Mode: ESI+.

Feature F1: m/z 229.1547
Vs [>50%]:
70.0653 [C4H8N+], 86.0964 [C5H12N+], 116.0706 [C5H10NO2+]
S [15-50%]:
84.0808 [C5H10N+], 126.0914 [C7H12NO+], 129.1022 [C6H13N2O+], 196.0606, 229.1544 [C11H21N2O3+ (precursor)]
M [4-15%]:
57.0703 [C4H9+], 69.0701 [C5H9+], 72.0809 [C4H10N+], 87.0996, 117.0740, 130.0863 [C6H12NO2+], 147.1127 [C6H15N2O2+], 171.0763 [C7H11N2O3+], 195.0766, 213.0871
What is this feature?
Ion C11H21N2O3+, likely [M+H]+ of C11H20N2O3; structure open. Estimated probability 0.98. It comes off at 36 s.
Ranked candidates for C11H20N2O3 [M+H]+: Leucylproline, CC(C)CC(N)C(=O)N1CCCC1C(=O)O, p=0.25; H-Ile-Pro-OH, CCC(C)C(N)C(=O)N1CCCC1C(=O)O, p=0.05; something else, p=0.70

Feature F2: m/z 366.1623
Vs [>50%]:
120.0809 [C8H10N+]
S [15-50%]:
86.0964 [C5H12N+], 110.0713 [C5H8N3+], 136.0759 [C8H10NO+], 201.0871, 249.1272
M [4-15%]:
70.0654 [C4H8N+], 72.0810 [C4H10N+], 84.0444 [C4H6NO+], 84.0808 [C5H10N+], 90.0549 [C3H8NO2+], 102.0549 [C4H8NO2+], 121.0843, 166.0886, 186.0913 [C12H12NO+], 223.1076, 229.1583, 249.1631, 250.1264, 251.1508, 277.1178
What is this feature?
Ion C15H25N3NaO6+, likely [M+Na]+ of C15H25N3O6; structure open. Another ion of the same compound would help confirm this. Estimated probability 0.91. It comes off at 88 s.

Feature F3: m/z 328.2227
Vs [>50%]:
70.0654 [C4H8N+], 215.1390 [C10H19N2O3+]
S [15-50%]:
72.0810 [C4H10N+], 86.0965 [C5H12N+], 183.1494 [C10H19N2O+], 185.1650, 229.1545 [C11H21N2O3+], 328.2224 [C16H30N3O4+ (precursor)]
M [4-15%]:
71.0687, 116.0707 [C5H10NO2+], 120.0809, 169.1335 [C9H17N2O+], 197.1287 [C10H17N2O2+], 211.1442 [C11H19N2O2+], 213.1599, 216.1423
What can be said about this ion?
Level 3: related to the [M+H]+ ion of diprotin A, CCC(C)C(N)C(=O)N1CCCC1C(=O)NC(C(=O)O)C(C)CC, with -CH2 (-14.0157 Da). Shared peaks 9, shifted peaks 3. So [M+H]+ of C16H29N3O4. Reads as one CH2 fewer (demethylated form or lower homolog). The scaffold is a hypothesis. It comes off at 119 s.

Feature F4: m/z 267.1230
Vs [>50%]:
249.1116 [C14H17O4+]
S [15-50%]:
159.0803 [C11H11O+], 187.0755 [C12H11O2+], 250.1151
M [4-15%]:
70.0654, 86.0973, 120.0809, 129.0702 [C10H9+], 131.0856 [C10H11+], 161.0959 [C11H13O+], 182.0496, 189.0912 [C12H13O2+], 204.0812, 219.1048, 231.1013 [C14H15O3+]
Best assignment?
Ion C14H19O5+, likely [M+H]+ of C14H18O5; structure open. Estimated probability 0.91. It comes off at 152 s.

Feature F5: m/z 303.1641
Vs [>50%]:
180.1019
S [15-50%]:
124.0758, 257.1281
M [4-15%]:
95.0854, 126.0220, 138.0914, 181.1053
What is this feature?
Unassigned. It comes off at 180 s.

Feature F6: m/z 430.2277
Vs [>50%]:
126.0220 [C2H8NO3S+]
M [4-15%]:
70.0654 [C4H8N+], 81.0700 [C6H9+], 86.0964 [C5H12N+], 108.0127, 145.1012 [C11H13+], 180.1045 [C7H18NO2S+], 251.1833, 269.1894 [C19H25O+], 287.1996 [C19H27O2+], 308.1722, 430.2251 [C21H36NO6S+ (precursor)]
What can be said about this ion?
Level 4: C21H36NO6S+. It comes off at 180 s.

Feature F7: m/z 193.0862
Vs [>50%]:
135.0441 [C8H7O2+], 151.0390 [C8H7O3+]
S [15-50%]:
58.0655, 105.0700 [C8H9+], 107.0503 [C7H7O+], 133.0668, 147.1188, 161.0602 [C10H9O2+], 193.0863 [C11H13O3+ (precursor)]
M [4-15%]:
55.0550 [C4H7+], 79.0550 [C6H7+], 91.0549 [C7H7+], 93.0707 [C7H9+], 95.0497 [C6H7O+], 107.0866 [C8H11+], 113.9646, 119.0870, 121.1028, 133.1014, 137.0981, 147.0827, 149.0981, 152.0427, 165.0572, 172.0839, 175.0781
Identity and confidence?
Composition C11H13O3+; not identified further. Estimated probability 1.00. It comes off at 206 s.

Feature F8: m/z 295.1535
Vs [>50%]:
231.1376 [C15H19O2+], 259.1325 [C16H19O3+]
S [15-50%]:
81.0707 [C6H9+], 93.0699 [C7H9+], 95.0854 [C7H11+], 107.0868 [C8H11+], 165.0910 [C10H13O2+], 189.0914 [C12H13O2+], 195.1171 [C15H15+], 209.1325, 215.1064 [C14H15O2+], 217.1222 [C14H17O2+], 232.1410, 241.1219 [C16H17O2+], 251.1787, 260.1353, 277.1445 [C16H21O4+]
M [4-15%]:
55.0550 [C4H7+], 67.0545 [C5H7+], 69.0701 [C5H9+], 71.0864 [C5H11+], 79.0550 [C6H7+], 91.0551 [C7H7+], 109.1012 [C8H13+], 119.0870, 121.1013 [C9H13+], 131.0874, 133.1030, 145.1030, 159.1173 [C12H15+], 171.1194, 203.1066 [C13H15O2+], 213.1306, 249.1636, 277.2167, 278.1477
Annotation?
Ion C16H23O5+, likely [M+H]+ of C16H22O5; structure open. Estimated probability 0.74. It comes off at 219 s.
Ranked candidates for C16H22O5 [M+H]+: Tocopheronic acid, CC1=C(C)C(=O)C(CCC(C)(O)CCC(=O)O)=C(C)C1=O, p=0.48; something else, p=0.52

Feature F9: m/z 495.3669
Vs [>50%]:
149.0961 [C10H13O+], 165.0910 [C10H13O2+]
S [15-50%]:
95.0855 [C7H11+], 104.1069, 109.1013 [C8H13+], 126.0236, 184.0734
M [4-15%]:
67.0551 [C5H7+], 69.0702 [C5H9+], 81.0700 [C6H9+], 83.0857 [C6H11+], 86.0973, 93.0699 [C7H9+], 107.0855 [C8H11+], 119.0869, 121.1027, 123.1170 [C9H15+], 133.1011 [C10H13+], 135.1186, 139.1137, 147.1169 [C11H15+], 149.1346, 153.1275 [C10H17O+], 159.1189, 161.1349, 166.0956, 189.1274 [C13H17O+], 203.1099, 205.1226 [C13H17O2+], 335.2418 [C17H35O6+], 441.3367 [C29H45O3+], 447.3473 [C28H47O4+]
Identity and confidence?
Ion C29H51O6+, likely [M+H]+ of C29H50O6; structure open. Estimated probability 0.91. It comes off at 275 s.

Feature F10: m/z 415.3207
Vs [>50%]:
397.3100 [C27H41O2+], 415.3207 [C27H43O3+ (precursor)]
S [15-50%]:
81.0688, 95.0842, 97.0998, 107.0842, 109.0999 [C8H13+], 119.0856 [C9H11+], 121.1012 [C9H13+], 133.1013 [C10H13+], 135.1169 [C10H15+], 145.1012 [C11H13+], 147.1169 [C11H15+], 159.1168 [C12H15+], 161.1324 [C12H17+], 213.1637 [C16H21+], 289.2155 [C19H29O2+], 303.2308 [C20H31O2+], 398.3135
M [4-15%]:
93.0686, 105.0685, 123.1168 [C9H15+], 131.0856 [C10H11+], 149.1324 [C11H17+], 171.1166 [C13H15+], 173.1326 [C13H17+], 175.1482 [C13H19+], 187.1484 [C14H19+], 199.1481 [C15H19+], 201.1641 [C15H21+], 215.1794 [C16H23+], 227.1791 [C17H23+], 241.1947 [C18H25+], 253.1954 [C19H25+], 255.2101 [C19H27+], 379.3001 [C27H39O+]
What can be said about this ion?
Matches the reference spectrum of trihydroxycholestanoic acid. Formula C27H46O5, ion [M+H-2H2O]+, structure CC(CCCC(C)C1CCC2C3C(O)CC4CC(O)CCC4(C)C3CC(O)C12C)C(=O)O. It comes off at 277 s.

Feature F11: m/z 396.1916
Vs [>50%]:
378.1810 [C22H24N3O3+]
S [15-50%]:
119.0856 [C9H11+], 379.1841
M [4-15%]:
81.0700 [C6H9+], 95.0854 [C7H11+], 109.1013 [C8H13+], 133.1013 [C10H13+], 145.1012 [C11H13+], 147.1170 [C11H15+], 159.1169 [C12H15+], 304.1434 [C19H18N3O+], 318.1596 [C20H20N3O+], 319.1664 [C17H23N2O4+], 320.1725
What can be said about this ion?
Best ion formula, uncertain: C22H26N3O4+. Estimated probability 0.59. It comes off at 291 s.

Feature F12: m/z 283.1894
Vs [>50%]:
153.0546 [C8H9O3+], 247.1688 [C16H23O2+], 265.1791 [C16H25O3+]
S [15-50%]:
125.0598 [C7H9O2+], 219.1741 [C15H23O+], 248.1721
M [4-15%]:
55.0547 [C4H7+], 69.0701 [C5H9+], 71.0858 [C5H11+], 81.0700 [C6H9+], 93.0698 [C7H9+], 95.0854 [C7H11+], 107.0855 [C8H11+], 121.1012 [C9H13+], 131.0855 [C10H11+], 135.0805 [C9H11O+], 135.1168 [C10H15+], 137.0599 [C8H9O2+], 145.1012 [C11H13+], 149.0960 [C10H13O+], 149.1324 [C11H17+], 151.0753 [C9H11O2+], 154.0579, 163.0751, 187.1481 [C14H19+], 201.1638 [C15H21+], 220.1775, 229.1584 [C16H21O+], 266.1826
What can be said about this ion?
Composition C16H27O4+; not identified further. Estimated probability 1.00. It comes off at 293 s.

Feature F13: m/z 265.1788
Vs [>50%]:
153.0545 [C8H9O3+], 247.1688 [C16H23O2+]
S [15-50%]:
93.0699 [C7H9+], 125.0598 [C7H9O2+], 135.0805 [C9H11O+], 219.1742 [C15H23O+], 248.1721
M [4-15%]:
55.0547 [C4H7+], 67.0545 [C5H7+], 69.0701 [C5H9+], 71.0858 [C5H11+], 79.0551 [C6H7+], 81.0700 [C6H9+], 95.0854 [C7H11+], 105.0700 [C8H9+], 107.0867 [C8H11+], 109.1012 [C8H13+], 119.0856 [C9H11+], 121.0650 [C8H9O+], 121.1012 [C9H13+], 123.0820, 131.0874, 135.1168 [C10H15+], 137.0600, 145.1031, 149.0963 [C10H13O+], 151.0753 [C9H11O2+], 154.0581, 159.1170, 163.0775, 187.1483, 201.1669, 220.1777, 224.1281, 229.1582 [C16H21O+], 265.1789 [C16H25O3+ (precursor)]
What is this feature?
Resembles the [M+H-H2O]+ spectrum of 2-(6-hydroxy-6-methyloctyl)-2H-furan-5-one (CCC(C)(O)CCCCCC1C=CC(=O)O1, m/z 209.1536); the precursor differs by +C3H4O. 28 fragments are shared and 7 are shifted. That gives C16H25O3+. The formula is firmer than the structure. Co-elutes with F12, which gives this ion as a fragment: possibly formed in the source. It comes off at 293 s.

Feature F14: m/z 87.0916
Vs [>50%]:
70.0654 [C4H8N+], 87.0917 [C4H11N2+ (precursor)]
M [4-15%]:
58.0656 [C3H8N+], 59.0608 [C2H7N2+], 70.9420
W [<4%]:
71.0687
Annotation?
Composition C4H11N2+; not identified further. Estimated probability 1.00. It comes off at 339 s.

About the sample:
Source: Mus musculus
Mass spectrometer: Q-Exactive
Preparation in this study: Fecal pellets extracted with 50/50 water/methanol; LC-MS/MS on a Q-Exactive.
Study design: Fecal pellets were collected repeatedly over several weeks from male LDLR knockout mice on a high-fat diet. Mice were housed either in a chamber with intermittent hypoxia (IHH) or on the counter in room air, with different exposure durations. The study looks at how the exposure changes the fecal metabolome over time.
Sample: dose: 8 weeks; time: collection 6; setting: On counter; material: feces; treatment: room air control; genotype: LDLR knockout; latitude and longitude as deposited: 32.84 N, 117.26 W; extract: 50/50 water/methanol; cage: 3; medium: high-fat diet
Dataset: Mouse Fecal Metabolites
Tags: Mouse, Fecal, Feces
Accession: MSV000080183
